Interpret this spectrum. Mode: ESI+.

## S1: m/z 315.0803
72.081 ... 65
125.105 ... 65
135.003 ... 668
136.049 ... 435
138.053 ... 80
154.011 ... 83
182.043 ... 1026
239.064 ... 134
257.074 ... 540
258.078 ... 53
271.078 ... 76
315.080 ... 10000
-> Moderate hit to EDTA, O=C(O)CN(CCN(CC(=O)O)CC(=O)O)CC(=O)O; C10H16N2O8 as [M+Na]+. The formula is firmer than the structure. Belongs to Organic acids and derivatives > Carboxylic acids and derivatives. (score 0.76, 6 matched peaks). Eluted at 0.4 min.
Annotated peaks: 315.080 = C10H16N2NaO8+ (precursor); 257.074 = C8H14N2NaO6+ loss of C2H2O2; 239.064 = C8H12N2NaO5+ loss of C2H4O3; 182.043 = C6H9NNaO4+ loss of C4H7NO4; 154.011 = C4H5NNaO4+ loss of C6H11NO4; 72.081 = C4H10N+

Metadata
Organism: Mus musculus
Instrument: Q Exactive
This injection: time: 10 weeks; material: blood plasma
Study: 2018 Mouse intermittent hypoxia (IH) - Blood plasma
